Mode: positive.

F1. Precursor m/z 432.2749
++++, >50%: 119.086 [C9H11+]
+++, 15-50%: 139.039 [C7H7O3+], 135.080 [C9H11O+], 109.065 [C7H9O+], 315.157, 207.102 [C12H15O3+], 163.112 [C11H15O+], 123.081 [C8H11O+], 239.144 [C17H19O+ (loss of C8H19NO4)], 369.206 [C23H29O4+ (loss of C2H9NO)]
Interpretation: Tentative composition C25H38NO5+. It comes off at 10.7 min.

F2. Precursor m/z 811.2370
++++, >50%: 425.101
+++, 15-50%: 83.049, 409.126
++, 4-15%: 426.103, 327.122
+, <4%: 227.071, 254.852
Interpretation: Unassigned. It comes off at 10.9 min.

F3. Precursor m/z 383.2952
++++, >50%: 121.101 [C9H13+], 365.284 [C26H37O+ (loss of H2O)], 145.101 [C11H13+], 147.117 [C11H15+], 133.101 [C10H13+], 107.086 [C8H11+], 159.117 [C12H15+], 383.297 [C26H39O2+ precursor], 135.117 [C10H15+], 219.175 [C15H23O+ (loss of C11H16O)]
Interpretation: Composition C26H39O2+; not identified further. It comes off at 11.0 min.

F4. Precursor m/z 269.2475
++++, >50%: 95.086 [C7H11+ (loss of C10H22O2)], 121.101 [C9H13+ (loss of C8H20O2)], 81.070 [C6H9+ (loss of C11H24O2)], 87.044 [C4H7O2+ (loss of C13H26)], 135.117 [C10H15+ (loss of C7H18O2)], 67.055 [C5H7+]
+++, 15-50%: 93.070 [C7H9+ (loss of C10H24O2)], 109.101 [C8H13+ (loss of C9H20O2)], 69.070 [C5H9+], 107.086 [C8H11+ (loss of C9H22O2)]
Interpretation: Composition C17H33O2+; not identified further. It comes off at 11.1 min.

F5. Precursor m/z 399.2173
++++, >50%: 97.065 [C6H9O+], 153.055 [C8H9O3+], 123.081 [C8H11O+]
+++, 15-50%: 125.060 [C7H9O2+], 249.112 [C14H17O4+ (loss of C10H14O)], 296.294, 185.133 [C14H17+], 197.081 [C10H13O4+], 203.144 [C14H19O+ (loss of C10H12O4)], 399.216 [C24H31O5+ precursor]
Interpretation: Composition C24H31O5+; not identified further. It comes off at 11.1 min.

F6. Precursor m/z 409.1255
++++, >50%: 83.049 [C5H7O+]
+++, 15-50%: 409.126 [C21H22NaO7+ precursor], 227.071 [C14H11O3+ (loss of C7H11NaO4)]
++, 4-15%: 349.105 [C19H18NaO5+ (loss of C2H4O2)], 327.123 [C19H19O5+ (loss of C2H3NaO2)], 55.055 [C4H7+], 123.044 [C7H7O2+]
+, <4%: 281.117, 251.068, 245.081
Interpretation: Composition C21H22NaO7+; not identified further. Likely class: Coumarins and derivatives. It comes off at 10.8 min.

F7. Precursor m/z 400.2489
++++, >50%: 135.044 [C8H7O2+]
+++, 15-50%: 296.295, 400.248 [C24H34NO4+ precursor], 327.159 [C20H23O4+ (loss of C4H11N)], 107.049 [C7H7O+]
++, 4-15%: 297.298, 281.153 [C19H21O2+ (loss of C5H13NO2)], 137.060 [C8H9O2+], 227.107 [C15H15O2+ (loss of C9H19NO2)], 215.107 [C14H15O2+ (loss of C10H19NO2)]
Interpretation: Composition C24H34NO4+; not identified further. Likely class: Benzodioxoles. It comes off at 11.0 min.

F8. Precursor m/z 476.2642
++++, >50%: 233.154 [C15H21O2+], 173.133 [C13H17+]
+++, 15-50%: 279.139, 363.197, 391.193, 215.144 [C15H19O+], 237.128 [C17H17O+]
++, 4-15%: 381.208, 103.062, 191.108
Interpretation: Likely formula C26H34O7 ([M+NH4]+, ion C26H38NO7+). It comes off at 10.7 min.

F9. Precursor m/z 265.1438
++++, >50%: 216.115 [C14H16O2+•], 181.086 [C10H13O3+ (loss of C5H8O)], 247.133 [C15H19O3+ (loss of H2O)]
+++, 15-50%: 265.144 [C15H21O4+ precursor], 232.108, 206.095 [C12H14O3+•]
++, 4-15%: 59.050 [C3H7O+], 221.118 [C13H17O3+ (loss of C2H4O)], 217.121, 166.063
Interpretation: Composition C15H21O4+; not identified further. It comes off at 11.0 min.

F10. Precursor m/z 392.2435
++++, >50%: 149.023 [C8H5O3+], 311.163
+++, 15-50%: 201.128 [C14H17O+ (loss of C8H17NO4)], 189.092 [C12H13O2+], 217.123 [C14H17O2+ (loss of C8H17NO3)], 135.081 [C9H11O+], 329.176 [C20H25O4+ (loss of C2H9NO)], 163.076 [C10H11O2+], 215.108 [C14H15O2+ (loss of C8H19NO3)], 137.061 [C8H9O2+]
Interpretation: Likely formula C22H30O5 ([M+NH4]+, ion C22H34NO5+). It comes off at 10.7 min.

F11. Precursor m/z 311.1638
++++, >50%: 135.081 [C9H11O+ (loss of C11H12O2)], 311.164 [C20H23O3+ precursor], 107.086 [C8H11+], 189.091 [C12H13O2+ (loss of C8H10O)], 201.128 [C14H17O+ (loss of C6H6O2)]
+++, 15-50%: 163.076 [C10H11O2+ (loss of C10H12O)], 147.081 [C10H11O+ (loss of C10H12O2)], 215.107 [C14H15O2+ (loss of C6H8O)], 161.060 [C10H9O2+ (loss of C10H14O)], 119.086 [C9H11+ (loss of C11H12O3)]
Interpretation: Composition C20H23O3+; not identified further. It comes off at 10.6 min.

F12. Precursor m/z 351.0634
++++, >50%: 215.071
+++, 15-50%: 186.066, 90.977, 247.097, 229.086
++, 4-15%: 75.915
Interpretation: Unassigned. It comes off at 10.8 min.

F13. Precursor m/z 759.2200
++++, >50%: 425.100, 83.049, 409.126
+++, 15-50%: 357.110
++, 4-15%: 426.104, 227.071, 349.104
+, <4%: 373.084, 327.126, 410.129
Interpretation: No annotation. It comes off at 10.9 min.

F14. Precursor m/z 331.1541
++++, >50%: 187.039 [C11H7O3+ (loss of C8H16O2)], 229.086 [C14H13O3+ (loss of C5H10O2)]
++, 4-15%: 159.044 [C10H7O2+ (loss of C9H16O3)], 182.191, 187.075 [C12H11O2+ (loss of C7H12O3)], 230.090, 175.039 [C10H7O3+ (loss of C9H16O2)], 188.043, 201.091 [C13H13O2+ (loss of C6H10O3)]
+, <4%: 149.060
Interpretation: Likely formula C19H22O5 ([M+H]+, ion C19H23O5+). It comes off at 11.1 min.
Chance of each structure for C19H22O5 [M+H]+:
- columbianetin isovalerate, CC(C)CC(=O)OC(C)(C)C1Cc2c(ccc3ccc(=O)oc23)O1: 0.22
- CCC(C)C(=O)OC(C)(C)C1Cc2c(ccc3ccc(=O)oc23)O1: 0.08
- something else: 0.70

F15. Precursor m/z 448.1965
++++, >50%: 83.049 [C5H7O+], 227.071 [C14H11O3+]
+++, 15-50%: 327.125 [C22H17NO2+•], 339.129
++, 4-15%: 62.061, 55.055 [C4H7+], 407.399, 93.890, 89.081
Interpretation: Composition C23H30NO8+; not identified further. Likely class: Coumarins and derivatives. It comes off at 10.9 min.

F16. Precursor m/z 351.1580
++++, >50%: 351.158 [C22H23O4+ precursor], 215.071 [C13H11O3+ (loss of C9H12O)]
+++, 15-50%: 247.097 [C14H15O4+ (loss of C8H8)], 186.065, 319.133 [C21H19O3+ (loss of CH4O)]
++, 4-15%: 216.075, 229.086 [C14H13O3+ (loss of C8H10O)]
+, <4%: 131.049, 248.100, 320.137
Interpretation: Composition C22H23O4+; not identified further. It comes off at 10.8 min.

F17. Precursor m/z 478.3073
++++, >50%: 226.123 [C15H16NO+], 282.185 [C19H24NO+ (loss of C10H16N2O2)], 354.183 [C20H24N3O3+ (loss of C9H16)], 128.058
+++, 15-50%: 422.244 [C25H32N3O3+ (loss of C4H8)], 410.244 [C24H32N3O3+ (loss of C5H8)], 336.170 [C20H22N3O2+ (loss of C9H18O)], 214.123 [C14H16NO+], 69.070 [C5H9+], 342.182 [C19H24N3O3+ (loss of C10H16)]
Interpretation: Likely formula C29H39N3O3 ([M+H]+, ion C29H40N3O3+). It comes off at 11.2 min.

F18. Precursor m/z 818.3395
++++, >50%: 83.049 [C5H7O+], 327.123 [C19H19O5+]
+++, 15-50%: 227.071 [C14H11O3+], 432.203 [C23H30NO7+]
++, 4-15%: 409.126, 119.085 [C9H11+], 410.129, 281.118 [C18H17O3+], 245.081 [C14H13O4+], 328.125
Interpretation: Likely formula C22H24O7 ([2M+NH4]+, ion C44H52NO14+). Likely class: Coumarins and derivatives. Another ion of the same compound would help confirm this. It comes off at 10.9 min.

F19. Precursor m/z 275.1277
++++, >50%: 275.128 [C16H19O4+ precursor]
+++, 15-50%: 219.066 [C12H11O4+ (loss of C4H8)], 233.081 [C13H13O4+ (loss of C3H6)]
++, 4-15%: 151.076 [C9H11O2+ (loss of C7H8O2)]
+, <4%: 165.055 [C9H9O3+ (loss of C7H10O)], 220.069, 123.081, 234.084
Interpretation: Composition C16H19O4+; not identified further. Possibly formed in the source. It comes off at 11.1 min.

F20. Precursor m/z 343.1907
++++, >50%: 311.164 [C20H23O3+ (loss of CH4O)], 201.128 [C14H17O+ (loss of C7H10O3)], 147.081 [C10H11O+ (loss of C11H16O3)], 343.189 [C21H27O4+ precursor], 135.080 [C9H11O+]
+++, 15-50%: 127.039 [C6H7O3+], 161.096 [C11H13O+ (loss of C10H14O3)], 119.086 [C9H11+], 189.091 [C12H13O2+ (loss of C9H14O2)], 107.086 [C8H11+]
Interpretation: Composition C21H27O4+; not identified further. It comes off at 10.7 min.

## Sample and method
MS platform: Q-Exactive plus
Study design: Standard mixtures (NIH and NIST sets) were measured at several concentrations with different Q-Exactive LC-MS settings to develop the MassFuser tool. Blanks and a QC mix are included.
This injection: material: NIH standard mixture; run type: standard; dose: concentration level 1; method: MS1 resolution 35K, TOP4
Title: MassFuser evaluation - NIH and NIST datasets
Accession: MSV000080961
